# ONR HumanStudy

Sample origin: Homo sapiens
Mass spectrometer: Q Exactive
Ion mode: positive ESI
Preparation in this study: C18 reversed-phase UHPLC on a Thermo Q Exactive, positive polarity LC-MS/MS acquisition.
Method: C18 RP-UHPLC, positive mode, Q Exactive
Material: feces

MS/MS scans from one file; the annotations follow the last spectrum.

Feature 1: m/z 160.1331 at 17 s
strong (>30%): 101.0596 [C5H9O2+ (C3H9N lost)] 160.1329 [C8H18NO2+ (precursor)]
medium (5-30%): 55.0546 [C4H7+] 60.0811 [C3H10N+] 116.0469
weak (<5%): 70.0653 [C4H8N+ (C4H10O2 lost)] 74.0601 83.0491 [C5H7O+ (C3H11NO lost)] 87.0440 [C4H7O2+ (C4H11N lost)] 98.0599 [C5H8NO+ (C3H10O lost)] 102.0548 [C4H8NO2+ (C4H10 lost)] 102.0629 113.9637 114.0548 114.0912 [C6H12NO+ (C2H6O lost)] 116.0704 [C5H10NO2+ (C3H8 lost)] 119.0183 133.0345
Feature 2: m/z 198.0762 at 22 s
strong (>30%): 198.0761 [C9H12NO4+ (precursor)]
medium (5-30%): 126.0550 [C6H8NO2+ (C3H4O2 lost)]
weak (<5%): 74.0965 85.0283 [C4H5O2+] 87.0440 [C4H7O2+] 97.0283 [C5H5O2+] 109.0647 [C7H9O+ (C2H3NO3 lost)] 111.0438 [C6H7O2+ (C3H5NO2 lost)] 112.0392 [C5H6NO2+ (C4H6O2 lost)] 127.0391 [C6H7O3+ (C3H5NO lost)] 127.0585 128.9508 137.0598 [C8H9O2+ (CH3NO2 lost)] 139.0392 [C7H7O3+ (C2H5NO lost)] 151.0389 [C8H7O3+ (CH5NO lost)] 152.0706 [C8H10NO2+ (CH2O2 lost)] 153.0549 [C8H9O3+ (CH3NO lost)] 181.0493 [C9H9O4+ (NH3 lost)]
Feature 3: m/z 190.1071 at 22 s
strong (>30%): 144.1020 [C7H14NO2+ (CH2O2 lost)]
medium (5-30%): 76.0394 [C2H6NO2+] 85.0284 [C4H5O2+] 88.0392 [C3H6NO2+] 98.0963 [C6H12N+ (C2H4O4 lost)] 105.9629 128.9507 130.0500 [C5H8NO3+ (C3H8O lost)] 145.1055 146.9613 160.0756 162.0547
weak (<5%): 69.0701 [C5H9+] 84.0444 [C4H6NO+] 95.0490 [C6H7O+ (C2H9NO3 lost)] 102.0549 105.9348 190.1073 [C8H16NO4+ (precursor)]
Feature 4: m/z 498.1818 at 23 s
strong (>30%): 157.0495 [C7H9O4+]
medium (5-30%): 85.0284 [C4H5O2+] 97.0283 [C5H5O2+] 125.0234 127.0389 [C6H7O3+] 145.0495 [C6H9O4+] 158.0528
weak (<5%): 139.0409 181.0520 193.0495 223.0603 [C11H11O5+] 283.0802 447.3480
Feature 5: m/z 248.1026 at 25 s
strong (>30%): 95.0602 [C5H7N2+] 176.1182 [C10H14N3+ (C2O3 lost)]
medium (5-30%): 82.0652 [C5H8N+] 84.0808 [C5H10N+] 85.0284 [C4H5O2+] 87.0440 [C4H7O2+] 94.0651 [C6H8N+] 99.0438 [C5H7O2+] 132.0823 146.0603 [C9H8NO+] 174.1024 [C10H12N3+ (C2H2O3 lost)] 177.1222 195.0655 197.0808 213.0756 215.0914 220.1083 [C11H14N3O2+ (CO lost)] 230.0919 [C12H12N3O2+ (H2O lost)]
Feature 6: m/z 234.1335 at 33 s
strong (>30%): 95.0490 [C6H7O+] 99.0439 [C5H7O2+] 113.0597 [C6H9O2+] 153.0929 155.0703 [C8H11O3+ (C2H9NO2 lost)] 181.0858 [C10H13O3+ (2 H2O + NH3 lost)] 188.9245 193.9300 199.0965 [C10H15O4+ (H2O + NH3 lost)] 211.9413
medium (5-30%): 74.0601 84.0807 113.9637 131.9741 135.0804 139.0755 [C8H11O2+ (C2H9NO3 lost)] 141.0546 [C7H9O3+ (C3H11NO2 lost)] 163.0753 [C10H11O2+ (H9NO3 lost)]
Feature 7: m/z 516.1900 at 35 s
strong (>30%): 97.0284 [C5H5O2+] 115.0388 [C5H7O3+] 157.0494 [C7H9O4+] 175.0602 [C7H11O5+]
medium (5-30%): 69.0343 [C4H5O+] 73.0292 [C3H5O2+] 85.0283 [C4H5O2+] 98.0324 127.0402 217.0700 [C9H13O6+]
weak (<5%): 70.0657 84.0452 84.0815 139.0403 145.0517 150.0781 176.0662 385.2346
Feature 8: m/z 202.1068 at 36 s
strong (>30%): 86.0600 [C4H8NO+] 99.0439 [C5H7O2+] 109.0647 [C7H9O+ (C2H7NO3 lost)] 121.0648 [C8H9O+ (CH7NO3 lost)] 125.0598 [C7H9O2+ (C2H7NO2 lost)] 139.0753 [C8H11O2+ (CH5NO2 lost)] 149.0596 [C9H9O2+ (2 H2O + NH3 lost)] 167.0702 [C9H11O3+ (H2O + NH3 lost)] 184.0995 185.0811 [C9H13O4+ (NH3 lost)]
medium (5-30%): 87.0440 [C4H7O2+] 95.0490 [C6H7O+] 97.0646 [C6H9O+] 104.0705 [C4H10NO2+ (C5H6O2 lost)] 125.0961 141.0547 [C7H9O3+ (C2H7NO lost)] 143.0703 [C7H11O3+ (C2H5NO lost)] 184.1332
Feature 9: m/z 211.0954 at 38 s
strong (>30%): 167.0702 [C9H11O3+ (C2H4O lost)]
medium (5-30%): 121.0647 [C8H9O+ (C3H6O3 lost)] 125.0598 [C7H9O2+ (C4H6O2 lost)] 149.0597 [C9H9O2+ (C2H6O2 lost)] 151.0390 [C8H7O3+ (C3H8O lost)] 153.0543 [C8H9O3+ (C3H6O lost)] 165.0546 [C9H9O3+ (C2H6O lost)] 168.0738 181.0861 [C10H13O3+ (CH2O lost)] 193.9301 211.0945 [C11H15O4+ (precursor)]
weak (<5%): 99.0439 109.0649 123.0441 135.0440 151.0753 [C9H11O2+ (C2H4O2 lost)] 188.9244 193.0858 [C11H13O3+ (H2O lost)]
Feature 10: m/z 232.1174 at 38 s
strong (>30%): 72.0809 86.0964 95.0491 [C6H7O+] 97.0647 [C6H9O+] 99.0440 [C5H7O2+] 109.0647 [C7H9O+] 113.0598 [C6H9O2+] 137.0599 [C8H9O2+ (C2H9NO3 lost)] 139.0755 [C8H11O2+ (C2H7NO3 lost)] 151.0753 [C9H11O2+ (CH7NO3 lost)] 155.0702 [C8H11O3+ (C2H7NO2 lost)] 169.0865 [C9H13O3+ (CH5NO2 lost)] 179.0704 [C10H11O3+ (2 H2O + NH3 lost)] 181.0857 187.0779 197.0812 [C10H13O4+ (H2O + NH3 lost)] 199.0964 215.0945
Feature 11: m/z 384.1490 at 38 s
strong (>30%): 85.0283 [C4H5O2+] 97.0284 [C5H5O2+] 157.0495 [C7H9O4+]
medium (5-30%): 69.0342 [C4H5O+] 70.0658 73.0291 [C3H5O2+] 84.0807 99.0449 [C5H7O2+] 103.0399 [C4H7O3+] 115.0389 [C5H7O3+] 127.0391 [C6H7O3+] 145.0505 [C6H9O4+] 158.0548 163.0616 184.0747 [C12H10NO+] 217.0705 [C9H13O6+]
weak (<5%): 130.0874 325.8637
Feature 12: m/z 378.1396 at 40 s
strong (>30%): 140.0470 [C7H8O3+•] 155.0702 [C8H11O3+] 199.0602 [C9H11O5+]
medium (5-30%): 85.0285 [C4H5O2+] 95.0500 [C6H7O+] 97.0292 [C5H5O2+] 123.0439 [C7H7O2+] 156.0759 180.0889 181.0495 [C9H9O4+] 200.0636
weak (<5%): 84.0813 127.0402 137.0608 141.0516 145.0516 173.0824

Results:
1 (160.1331): Ion formula C8H18NO2+; adduct and structure open.
2 (198.0762): Ion formula C9H12NO4+; adduct and structure open.
3 (190.1071): Ion formula C8H16NO4+; adduct and structure open. Likely class: Carboxylic acids and derivatives.
4 (498.1818): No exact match. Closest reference: Orcinol gentiobioside, Cc1cc(O)cc(OC2OC(COC3OC(CO)C(O)C(O)C3O)C(O)C(O)C2O)c1 ([M+NH4]+ 466.1919), shifted by +31.9898 (+O2). 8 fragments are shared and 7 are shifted. So [M+NH4]+ of C19H28O14. Most simply two more oxygens, position undetermined. The scaffold is a hypothesis.
5 (248.1026): Ion formula C12H14N3O3+; adduct and structure open. Likely class: Carboxylic acids and derivatives.
6 (234.1335): Ion formula C10H20NO5+; adduct and structure open.
7 (516.1900): Likely formula C19H30O15 ([M+NH4]+, ion C19H34NO15+).
8 (202.1068): Ion formula C9H16NO4+; adduct and structure open.
9 (211.0954): Ion formula C11H15O4+; adduct and structure open. May be an in-source fragment.
10 (232.1174): Ion formula C10H18NO5+; adduct and structure open.
11 (384.1490): Likely formula C14H22O11 ([M+NH4]+, ion C14H26NO11+). Likely class: Organooxygen compounds.
12 (378.1396): Glucosyringic acid, COc1cc(C(=O)O)cc(OC)c1OC1OC(CO)C(O)C(O)C1O or a close isomer (C15H20O10, [M+NH4]+).
Ranked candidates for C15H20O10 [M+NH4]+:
  Glucosyringic acid, COc1cc(C(=O)O)cc(OC)c1OC1OC(CO)C(O)C(O)C1O 0.40
  Benzoic acid + 1O, 2MeO, O-Hex, COc1cc(C(=O)OC2OC(CO)C(O)C(O)C2O)cc(OC)c1O 0.12
  other 0.48
